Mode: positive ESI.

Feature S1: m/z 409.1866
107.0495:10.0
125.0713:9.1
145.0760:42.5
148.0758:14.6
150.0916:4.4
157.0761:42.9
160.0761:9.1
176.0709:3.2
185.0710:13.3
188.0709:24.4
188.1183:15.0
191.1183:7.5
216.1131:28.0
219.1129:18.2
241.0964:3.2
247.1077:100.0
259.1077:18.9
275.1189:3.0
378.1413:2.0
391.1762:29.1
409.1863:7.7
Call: C22H25N4O4+; most likely C22H24N4O4 as [M+H]+. No structure assigned. Class: Carboxylic acids and derivatives. Observed at 0.7 min.
Chance of each structure for C22H24N4O4 [M+H]+: 0.09 CN1C(=O)C(O)(Cc2ccc(O)cc2)N(C)C(=O)C1Cc1c[nH]c2cccc(N)c12 (in silico) | 0.03 CN1C(=O)C(O)(Cc2cccc(O)c2)N(C)C(=O)C1Cc1c[nH]c2cccc(N)c12 (in silico) | 0.88 none of these
Fragment ions: 409.1863 precursor | 391.1762 C22H23N4O3+ loss of H2O | 259.1077 C14H15N2O3+ | 247.1077 C13H15N2O3+ | 219.1129 C12H15N2O2+ | 216.1131 C12H14N3O+ | 191.1183 C11H15N2O+ | 188.1183 C11H14N3+ | 188.0709 C11H10NO2+ | 185.0710 C11H9N2O+ | 160.0761 C10H10NO+ | 157.0761 C10H9N2+ | 150.0916 C9H12NO+ | 148.0758 C9H10NO+ | 145.0760 C9H9N2+ | 125.0713 C6H9N2O+ | 107.0495 C7H7O+

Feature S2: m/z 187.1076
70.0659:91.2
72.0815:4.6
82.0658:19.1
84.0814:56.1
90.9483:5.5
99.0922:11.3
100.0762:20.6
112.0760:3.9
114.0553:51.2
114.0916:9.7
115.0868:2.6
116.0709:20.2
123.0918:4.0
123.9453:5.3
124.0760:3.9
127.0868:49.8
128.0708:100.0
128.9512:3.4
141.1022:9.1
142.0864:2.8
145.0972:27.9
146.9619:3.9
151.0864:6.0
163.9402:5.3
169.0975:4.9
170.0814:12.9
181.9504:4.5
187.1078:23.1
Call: The ion is C8H15N2O3+. Class: Carboxylic acids and derivatives. Observed at 1.2 min.
Fragment ions: 187.1078 precursor | 170.0814 C8H12NO3+ loss of NH3 | 169.0975 C8H13N2O2+ loss of H2O | 151.0864 C8H11N2O+ loss of 2 H2O | 145.0972 C6H13N2O2+ loss of C2H2O | 141.1022 C7H13N2O+ loss of CH2O2 | 128.0708 C6H10NO2+ loss of C2H5NO | 127.0868 C6H11N2O+ loss of C2H4O2 | 123.0918 C7H11N2+ loss of CH2O2 + H2O | 116.0709 C5H10NO2+ loss of C3H5NO | 114.0916 C6H12NO+ loss of C2H3NO2 | 114.0553 C5H8NO2+ loss of C3H7NO | 100.0762 C5H10NO+ loss of C3H5NO2 | 99.0922 C5H11N2+ loss of C3H4O3 | 84.0814 C5H10N+ | 82.0658 C5H8N+ | 72.0815 C4H10N+ | 70.0659 C4H8N+

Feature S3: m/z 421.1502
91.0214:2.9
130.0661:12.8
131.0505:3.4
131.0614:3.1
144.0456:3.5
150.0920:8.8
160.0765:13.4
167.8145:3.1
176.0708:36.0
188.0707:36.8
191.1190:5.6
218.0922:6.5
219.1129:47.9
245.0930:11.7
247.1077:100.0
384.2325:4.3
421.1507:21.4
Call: C22H21N4O5+; most likely C22H20N4O5 as [M+H]+. No structure assigned. Class: Carboxylic acids and derivatives. Observed at 1.6 min.
Chance of each structure: 0.19 CN1C(=O)C(Cc2c[nH]c3cccc([N+](=O)[O-])c23)N(C)C(=O)C1=Cc1cccc(O)c1 as [M+H]+ (in silico) | 0.06 Thaxtomin A, CN1C(=O)C(O)(Cc2cccc(O)c2)N(C)C(=O)C1Cc1c[nH]c2cccc([N+](=O)[O-])c12 as [M+H-H2O]+ | 0.75 none of these
Fragment ions: 421.1507 precursor | 247.1077 C13H15N2O3+ | 245.0930 C13H13N2O3+ | 219.1129 C12H15N2O2+ | 218.0922 C11H12N3O2+ | 191.1190 C11H15N2O+ | 188.0707 C11H10NO2+ | 176.0708 C10H10NO2+ | 160.0765 C10H10NO+ | 150.0920 C9H12NO+ | 130.0661 C9H8N+

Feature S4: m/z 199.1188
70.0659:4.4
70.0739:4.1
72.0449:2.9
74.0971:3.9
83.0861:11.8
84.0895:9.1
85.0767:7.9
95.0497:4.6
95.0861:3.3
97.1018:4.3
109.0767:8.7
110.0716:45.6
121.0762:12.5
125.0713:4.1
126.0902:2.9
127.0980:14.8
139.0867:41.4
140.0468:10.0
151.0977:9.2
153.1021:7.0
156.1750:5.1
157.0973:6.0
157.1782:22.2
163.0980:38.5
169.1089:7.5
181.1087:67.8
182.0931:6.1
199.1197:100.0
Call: The ion is C8H15N4O2+. Observed at 1.1 min.
Fragment ions: 199.1197 precursor | 182.0931 C8H12N3O2+ loss of NH3 | 181.1087 C8H13N4O+ loss of H2O | 169.1089 C7H13N4O+ loss of CH2O | 163.0980 C8H11N4+ loss of 2 H2O | 157.0973 C7H13N2O2+ loss of CH2N2 | 151.0977 C7H11N4+ loss of CH4O2 | 139.0867 C7H11N2O+ loss of CH4N2O | 127.0980 C5H11N4+ loss of C3H4O2 | 125.0713 C6H9N2O+ loss of C2H6N2O | 121.0762 C7H9N2+ loss of CH6N2O2 | 110.0716 C5H8N3+ loss of C3H7NO2 | 109.0767 C6H9N2+ loss of C2H6N2O2 | 95.0497 C6H7O+ | 85.0767 C4H9N2+ | 83.0861 C6H11+ | 74.0971 C4H12N+ | 72.0449 C3H6NO+ | 70.0659 C4H8N+

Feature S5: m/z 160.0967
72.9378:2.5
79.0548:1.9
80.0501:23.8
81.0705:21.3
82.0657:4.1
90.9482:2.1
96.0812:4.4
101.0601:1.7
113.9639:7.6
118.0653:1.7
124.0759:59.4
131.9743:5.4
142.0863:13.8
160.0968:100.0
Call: C7H14NO3+; most likely C7H13NO3 as [M+H]+. No structure assigned. Observed at 1.0 min.
Fragment ions: 160.0968 precursor | 142.0863 C7H12NO2+ loss of H2O | 124.0759 C7H10NO+ loss of 2 H2O | 96.0812 C6H10N+ loss of CH2O2 + H2O | 82.0657 C5H8N+ loss of C2H6O3 | 81.0705 C6H9+ loss of CH5NO3 | 80.0501 C5H6N+ loss of C2H8O3

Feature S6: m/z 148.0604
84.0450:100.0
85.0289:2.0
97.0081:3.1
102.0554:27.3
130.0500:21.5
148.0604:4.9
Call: [M+H]+ of C5H9NO4: glutamic acid, NC(CCC(=O)O)C(=O)O. Class: Carboxylic acids and derivatives. Observed at 1.2 min.
Chance of each structure for C5H9NO4 [M+H]+: 0.93 glutamic acid, NC(CCC(=O)O)C(=O)O | 0.07 none of these
Fragment ions: 148.0604 precursor | 130.0500 C5H8NO3+ loss of H2O | 102.0554 C4H8NO2+ loss of CH2O2 | 84.0450 C4H6NO+ loss of CH2O2 + H2O

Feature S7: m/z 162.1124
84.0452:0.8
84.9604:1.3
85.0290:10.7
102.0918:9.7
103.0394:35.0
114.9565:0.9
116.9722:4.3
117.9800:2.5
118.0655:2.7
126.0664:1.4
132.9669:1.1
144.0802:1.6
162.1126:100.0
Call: The ion is C7H16NO3+. Observed at 1.0 min.
Fragment ions: 162.1126 precursor | 103.0394 C4H7O3+ loss of C3H9N | 102.0918 C5H12NO+ loss of C2H4O2 | 85.0290 C4H5O2+ loss of C3H11NO

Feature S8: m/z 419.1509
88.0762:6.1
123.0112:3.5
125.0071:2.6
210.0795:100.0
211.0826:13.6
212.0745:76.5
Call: The ion is C14H31N2O8S2+. Class: Oxazinanes. Observed at 1.2 min.
Fragment ions: 212.0745 C10H14NO2S+ | 210.0795 C7H16NO4S+ | 88.0762 C4H10NO+

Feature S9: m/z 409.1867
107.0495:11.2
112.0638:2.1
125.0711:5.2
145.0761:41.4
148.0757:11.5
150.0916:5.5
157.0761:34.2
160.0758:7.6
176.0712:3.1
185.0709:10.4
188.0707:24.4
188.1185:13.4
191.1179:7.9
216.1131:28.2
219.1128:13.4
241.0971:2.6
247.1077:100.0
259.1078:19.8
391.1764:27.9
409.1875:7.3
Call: C22H25N4O4+; most likely C22H24N4O4 as [M+H]+. No structure assigned. Class: Carboxylic acids and derivatives. Observed at 1.1 min.
Chance of each structure for C22H24N4O4 [M+H]+: 0.09 CN1C(=O)C(O)(Cc2ccc(O)cc2)N(C)C(=O)C1Cc1c[nH]c2cccc(N)c12 (in silico) | 0.03 CN1C(=O)C(O)(Cc2cccc(O)c2)N(C)C(=O)C1Cc1c[nH]c2cccc(N)c12 (in silico) | 0.88 none of these
Fragment ions: 409.1875 precursor | 391.1764 C22H23N4O3+ loss of H2O | 259.1078 C14H15N2O3+ | 247.1077 C13H15N2O3+ | 219.1128 C12H15N2O2+ | 216.1131 C12H14N3O+ | 191.1179 C11H15N2O+ | 188.1185 C11H14N3+ | 188.0707 C11H10NO2+ | 185.0709 C11H9N2O+ | 160.0758 C10H10NO+ | 157.0761 C10H9N2+ | 150.0916 C9H12NO+ | 148.0757 C9H10NO+ | 145.0761 C9H9N2+ | 125.0711 C6H9N2O+ | 107.0495 C7H7O+

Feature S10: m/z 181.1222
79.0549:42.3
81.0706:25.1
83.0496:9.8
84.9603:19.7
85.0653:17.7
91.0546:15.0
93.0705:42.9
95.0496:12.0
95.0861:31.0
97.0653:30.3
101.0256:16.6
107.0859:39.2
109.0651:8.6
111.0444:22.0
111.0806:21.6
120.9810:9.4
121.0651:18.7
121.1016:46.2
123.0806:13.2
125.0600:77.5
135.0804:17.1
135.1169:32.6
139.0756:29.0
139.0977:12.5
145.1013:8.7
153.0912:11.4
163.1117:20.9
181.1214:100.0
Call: C11H17O2+; most likely C11H16O2 as [M+H]+. No structure assigned. Observed at 0.8 min.
Fragment ions: 181.1214 precursor | 163.1117 C11H15O+ loss of H2O | 153.0912 C9H13O2+ loss of C2H4 | 145.1013 C11H13+ loss of 2 H2O | 139.0756 C8H11O2+ loss of C3H6 | 135.1169 C10H15+ loss of CH2O2 | 135.0804 C9H11O+ loss of C2H6O | 125.0600 C7H9O2+ loss of C4H8 | 123.0806 C8H11O+ loss of C3H6O | 121.1016 C9H13+ loss of C2H4O2 | 121.0651 C8H9O+ loss of C3H8O | 111.0806 C7H11O+ loss of C4H6O | 111.0444 C6H7O2+ loss of C5H10 | 109.0651 C7H9O+ loss of C4H8O | 107.0859 C8H11+ loss of C3H6O2 | 97.0653 C6H9O+ loss of C5H8O | 95.0861 C7H11+ loss of C4H6O2 | 95.0496 C6H7O+ loss of C5H10O | 93.0705 C7H9+ loss of C4H8O2 | 91.0546 C7H7+ loss of C4H10O2 | 85.0653 C5H9O+ loss of C6H8O | 83.0496 C5H7O+ loss of C6H10O | 81.0706 C6H9+ | 79.0549 C6H7+

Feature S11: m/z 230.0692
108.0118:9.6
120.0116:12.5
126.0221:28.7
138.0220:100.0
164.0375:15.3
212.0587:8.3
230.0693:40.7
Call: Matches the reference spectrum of TES. Formula C6H15NO6S, ion [M+H]+, structure O=S(=O)(O)CCNC(CO)(CO)CO. (Organic sulfonic acids and derivatives). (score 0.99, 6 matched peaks). Observed at 1.2 min.
Fragment ions: 230.0693 precursor | 212.0587 C6H14NO5S+ loss of H2O | 164.0375 C5H10NO3S+ loss of CH6O3 | 138.0220 C3H8NO3S+ loss of C3H8O3 | 126.0221 C2H8NO3S+ | 120.0116 C3H6NO2S+ | 108.0118 C2H6NO2S+

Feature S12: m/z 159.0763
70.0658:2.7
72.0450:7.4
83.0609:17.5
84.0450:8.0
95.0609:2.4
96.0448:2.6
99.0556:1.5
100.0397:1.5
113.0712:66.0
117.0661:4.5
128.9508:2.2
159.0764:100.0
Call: Putatively 5-hydroxyectoine (C6H10N2O3, [M+H]+): CC1=NC(C(=O)O)C(O)CN1. Class: Organic acids and derivatives / Carboxylic acids and derivatives. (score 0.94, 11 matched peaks). Observed at 1.1 min.
Fragment ions: 159.0764 precursor | 117.0661 C4H9N2O2+ loss of C2H2O | 113.0712 C5H9N2O+ loss of CH2O2 | 100.0397 C4H6NO2+ loss of C2H5NO | 99.0556 C4H7N2O+ loss of C2H4O2 | 96.0448 C5H6NO+ loss of CH5NO2 | 95.0609 C5H7N2+ loss of CH2O2 + H2O | 84.0450 C4H6NO+ loss of C2H5NO2 | 83.0609 C4H7N2+ loss of C2H4O3 | 72.0450 C3H6NO+ loss of C3H5NO2

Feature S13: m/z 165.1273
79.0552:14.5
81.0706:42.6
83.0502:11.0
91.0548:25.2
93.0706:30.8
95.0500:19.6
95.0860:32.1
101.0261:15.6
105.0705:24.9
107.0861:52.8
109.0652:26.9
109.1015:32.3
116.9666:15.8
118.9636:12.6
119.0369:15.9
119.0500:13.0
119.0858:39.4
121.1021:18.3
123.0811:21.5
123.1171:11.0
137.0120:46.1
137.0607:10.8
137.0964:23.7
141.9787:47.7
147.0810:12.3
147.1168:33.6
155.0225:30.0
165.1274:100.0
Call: The ion is C11H17O+. Observed at 0.8 min.
Fragment ions: 165.1274 precursor | 147.1168 C11H15+ loss of H2O | 137.0964 C9H13O+ loss of C2H4 | 123.1171 C9H15+ loss of C2H2O | 123.0811 C8H11O+ loss of C3H6 | 121.1021 C9H13+ loss of C2H4O | 119.0858 C9H11+ loss of C2H6O | 109.1015 C8H13+ loss of C3H4O | 109.0652 C7H9O+ loss of C4H8 | 107.0861 C8H11+ loss of C3H6O | 105.0705 C8H9+ loss of C3H8O | 95.0860 C7H11+ loss of C4H6O | 95.0500 C6H7O+ loss of C5H10 | 93.0706 C7H9+ loss of C4H8O | 91.0548 C7H7+ loss of C4H10O | 83.0502 C5H7O+ loss of C6H10 | 81.0706 C6H9+ loss of C5H8O | 79.0552 C6H7+ loss of C5H10O

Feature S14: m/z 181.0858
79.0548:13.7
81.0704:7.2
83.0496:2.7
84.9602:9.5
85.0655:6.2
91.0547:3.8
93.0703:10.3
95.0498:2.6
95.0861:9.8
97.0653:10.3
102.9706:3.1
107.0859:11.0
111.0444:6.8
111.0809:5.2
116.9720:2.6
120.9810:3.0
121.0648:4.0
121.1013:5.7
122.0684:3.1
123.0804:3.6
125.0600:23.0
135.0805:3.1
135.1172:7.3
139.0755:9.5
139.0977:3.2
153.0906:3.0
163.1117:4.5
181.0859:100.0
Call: C10H13O3+; most likely C10H12O3 as [M+H]+. No structure assigned. Observed at 2.0 min.
Chance of each structure for C10H12O3 [M+H]+: 0.13 Anisyl acetate, COc1ccc(COC(C)=O)cc1 | 0.12 Ethyl (R)-(-)-mandelate, CCOC(=O)C(O)c1ccccc1 | 0.75 none of these
Fragment ions: 181.0859 precursor | 153.0906 C9H13O2+ loss of CO | 139.0755 C8H11O2+ loss of C2H2O | 135.0805 C9H11O+ loss of CH2O2 | 125.0600 C7H9O2+ loss of C3H4O | 123.0804 C8H11O+ loss of C2H2O2 | 121.0648 C8H9O+ loss of C2H4O2 | 111.0809 C7H11O+ loss of C3H2O2 | 111.0444 C6H7O2+ loss of C4H6O | 107.0859 C8H11+ loss of C2H2O3 | 97.0653 C6H9O+ loss of C4H4O2 | 95.0861 C7H11+ loss of C3H2O3 | 95.0498 C6H7O+ loss of C4H6O2 | 93.0703 C7H9+ loss of C3H4O3 | 91.0547 C7H7+ loss of C3H6O3 | 85.0655 C5H9O+ loss of C5H4O2 | 83.0496 C5H7O+ loss of C5H6O2 | 81.0704 C6H9+ | 79.0548 C6H7+

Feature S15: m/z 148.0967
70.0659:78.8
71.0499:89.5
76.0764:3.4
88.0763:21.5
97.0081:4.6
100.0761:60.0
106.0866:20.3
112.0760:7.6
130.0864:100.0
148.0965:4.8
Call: The ion is C6H14NO3+. Observed at 1.7 min.
Fragment ions: 148.0965 precursor | 130.0864 C6H12NO2+ loss of H2O | 112.0760 C6H10NO+ loss of 2 H2O | 106.0866 C4H12NO2+ loss of C2H2O | 100.0761 C5H10NO+ loss of CH4O2 | 88.0763 C4H10NO+ loss of C2H4O2 | 71.0499 C4H7O+ loss of C2H7NO2 | 70.0659 C4H8N+ loss of C2H6O3

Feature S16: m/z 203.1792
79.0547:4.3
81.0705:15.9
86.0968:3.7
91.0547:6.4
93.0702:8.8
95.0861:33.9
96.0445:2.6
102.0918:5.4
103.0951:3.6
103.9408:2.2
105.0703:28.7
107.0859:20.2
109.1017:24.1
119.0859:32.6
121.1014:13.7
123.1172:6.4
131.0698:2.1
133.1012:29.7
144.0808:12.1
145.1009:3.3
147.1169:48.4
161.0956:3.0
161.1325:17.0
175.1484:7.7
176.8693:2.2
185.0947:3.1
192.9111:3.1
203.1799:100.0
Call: The ion is C15H23+. Observed at 1.5 min.
Fragment ions: 203.1799 precursor | 175.1484 C13H19+ loss of C2H4 | 161.1325 C12H17+ loss of C3H6 | 147.1169 C11H15+ loss of C4H8 | 145.1009 C11H13+ loss of C4H10 | 133.1012 C10H13+ loss of C5H10 | 123.1172 C9H15+ loss of C6H8 | 121.1014 C9H13+ loss of C6H10 | 119.0859 C9H11+ loss of C6H12 | 109.1017 C8H13+ loss of C7H10 | 107.0859 C8H11+ loss of C7H12 | 105.0703 C8H9+ loss of C7H14 | 95.0861 C7H11+ | 93.0702 C7H9+ | 91.0547 C7H7+ | 81.0705 C6H9+ | 79.0547 C6H7+

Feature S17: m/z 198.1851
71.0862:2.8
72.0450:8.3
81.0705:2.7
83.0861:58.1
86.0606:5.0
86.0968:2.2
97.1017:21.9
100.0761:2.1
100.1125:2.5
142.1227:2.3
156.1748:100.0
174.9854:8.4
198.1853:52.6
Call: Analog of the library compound (CCCC1CCC2C(CCC(O)C2C)N1); mass difference -14.0157, -CH2. Likely C12H23NO, observed as [M+H]+. Likely change: one CH2 fewer (demethylated form or lower homolog). The scaffold is a hypothesis. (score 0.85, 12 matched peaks). Observed at 0.6 min.
Fragment ions: 198.1853 precursor | 156.1748 C10H22N+ loss of C2H2O | 142.1227 C8H16NO+ loss of C4H8 | 100.1125 C6H14N+ loss of C6H10O | 100.0761 C5H10NO+ loss of C7H14 | 97.1017 C7H13+ | 86.0968 C5H12N+ | 86.0606 C4H8NO+ | 83.0861 C6H11+ | 81.0705 C6H9+ | 72.0450 C3H6NO+ | 71.0862 C5H11+

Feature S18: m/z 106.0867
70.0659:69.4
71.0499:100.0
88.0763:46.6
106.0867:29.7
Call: C4H12NO2+; most likely C4H11NO2 as [M+H]+. No structure assigned. Observed at 0.9 min.
Chance of each structure for C4H11NO2 [M+H]+: 0.21 2-aminobutane-1,4-diol, NC(CO)CCO | 0.79 none of these
Fragment ions: 106.0867 precursor | 88.0763 C4H10NO+ loss of H2O | 71.0499 C4H7O+ loss of H2O + NH3 | 70.0659 C4H8N+ loss of 2 H2O

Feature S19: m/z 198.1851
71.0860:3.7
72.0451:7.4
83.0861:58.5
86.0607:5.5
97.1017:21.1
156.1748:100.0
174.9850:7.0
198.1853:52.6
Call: C12H24NO+; most likely C12H23NO as [M+H]+. No structure assigned. Observed at 1.4 min.
Fragment ions: 198.1853 precursor | 156.1748 C10H22N+ loss of C2H2O | 97.1017 C7H13+ | 86.0607 C4H8NO+ | 83.0861 C6H11+ | 72.0451 C3H6NO+

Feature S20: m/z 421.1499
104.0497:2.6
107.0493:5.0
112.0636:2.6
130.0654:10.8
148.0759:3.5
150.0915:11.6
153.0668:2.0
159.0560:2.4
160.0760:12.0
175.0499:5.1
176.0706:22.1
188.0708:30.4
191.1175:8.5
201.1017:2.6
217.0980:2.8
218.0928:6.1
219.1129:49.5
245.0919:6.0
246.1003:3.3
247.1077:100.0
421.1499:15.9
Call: C22H21N4O5+; most likely C22H20N4O5 as [M+H]+. No structure assigned. Class: Carboxylic acids and derivatives. Observed at 0.6 min.
Chance of each structure: 0.19 CN1C(=O)C(Cc2c[nH]c3cccc([N+](=O)[O-])c23)N(C)C(=O)C1=Cc1cccc(O)c1 as [M+H]+ (in silico) | 0.06 Thaxtomin A, CN1C(=O)C(O)(Cc2cccc(O)c2)N(C)C(=O)C1Cc1c[nH]c2cccc([N+](=O)[O-])c12 as [M+H-H2O]+ | 0.75 none of these
Fragment ions: 421.1499 precursor | 247.1077 C13H15N2O3+ | 245.0919 C13H13N2O3+ | 219.1129 C12H15N2O2+ | 218.0928 C11H12N3O2+ | 191.1175 C11H15N2O+ | 188.0708 C11H10NO2+ | 176.0706 C10H10NO2+ | 175.0499 C9H7N2O2+ | 160.0760 C10H10NO+ | 150.0915 C9H12NO+ | 130.0654 C9H8N+ | 107.0493 C7H7O+

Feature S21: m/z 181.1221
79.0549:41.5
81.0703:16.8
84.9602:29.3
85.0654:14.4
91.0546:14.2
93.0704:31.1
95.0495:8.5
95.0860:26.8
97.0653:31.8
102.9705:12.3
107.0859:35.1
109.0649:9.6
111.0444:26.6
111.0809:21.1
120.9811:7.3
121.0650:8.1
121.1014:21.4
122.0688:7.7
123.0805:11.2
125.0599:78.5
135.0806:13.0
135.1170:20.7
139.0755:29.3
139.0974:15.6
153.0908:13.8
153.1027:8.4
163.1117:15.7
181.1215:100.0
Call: C11H17O2+; most likely C11H16O2 as [M+H]+. No structure assigned. Observed at 2.0 min.
Fragment ions: 181.1215 precursor | 163.1117 C11H15O+ loss of H2O | 153.0908 C9H13O2+ loss of C2H4 | 139.0755 C8H11O2+ loss of C3H6 | 135.1170 C10H15+ loss of CH2O2 | 135.0806 C9H11O+ loss of C2H6O | 125.0599 C7H9O2+ loss of C4H8 | 123.0805 C8H11O+ loss of C3H6O | 121.1014 C9H13+ loss of C2H4O2 | 121.0650 C8H9O+ loss of C3H8O | 111.0809 C7H11O+ loss of C4H6O | 111.0444 C6H7O2+ loss of C5H10 | 109.0649 C7H9O+ loss of C4H8O | 107.0859 C8H11+ loss of C3H6O2 | 97.0653 C6H9O+ loss of C5H8O | 95.0860 C7H11+ loss of C4H6O2 | 95.0495 C6H7O+ loss of C5H10O | 93.0704 C7H9+ loss of C4H8O2 | 91.0546 C7H7+ loss of C4H10O2 | 85.0654 C5H9O+ loss of C6H8O | 81.0703 C6H9+ | 79.0549 C6H7+

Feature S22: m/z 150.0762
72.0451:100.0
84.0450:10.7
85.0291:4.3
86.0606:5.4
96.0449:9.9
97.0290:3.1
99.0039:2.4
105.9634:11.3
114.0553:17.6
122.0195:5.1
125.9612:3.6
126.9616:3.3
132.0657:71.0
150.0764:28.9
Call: C5H12NO4+; most likely C5H11NO4 as [M+H]+. No structure assigned. Observed at 0.9 min.
Chance of each structure for C5H11NO4 [M+H]+: 0.16 3-amino-5-(hydroxymethyl)oxolane-2,4-diol, NC1C(O)OC(CO)C1O | 0.10 4-amino-4-deoxy-arabinopyranose, NC1COC(O)C(O)C1O | 0.10 3-amino-2,4,5-trihydroxypentanal, NC(C(O)C=O)C(O)CO | 0.06 2-amino-3,4,5-trihydroxypentanal, NC(C=O)C(O)C(O)CO | 0.04 5-iminopentane-1,2,3,4-tetrol, N=CC(O)C(O)C(O)CO | 0.54 none of these
Fragment ions: 150.0764 precursor | 132.0657 C5H10NO3+ loss of H2O | 114.0553 C5H8NO2+ loss of 2 H2O | 96.0449 C5H6NO+ loss of 3 H2O | 86.0606 C4H8NO+ loss of CH2O2 + H2O | 85.0291 C4H5O2+ loss of CH7NO2 | 84.0450 C4H6NO+ loss of CH6O3 | 72.0451 C3H6NO+ loss of C2H6O3

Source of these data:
Acquired on: Q Exactive
Run details: run type: medium control; extract: methanol
Study: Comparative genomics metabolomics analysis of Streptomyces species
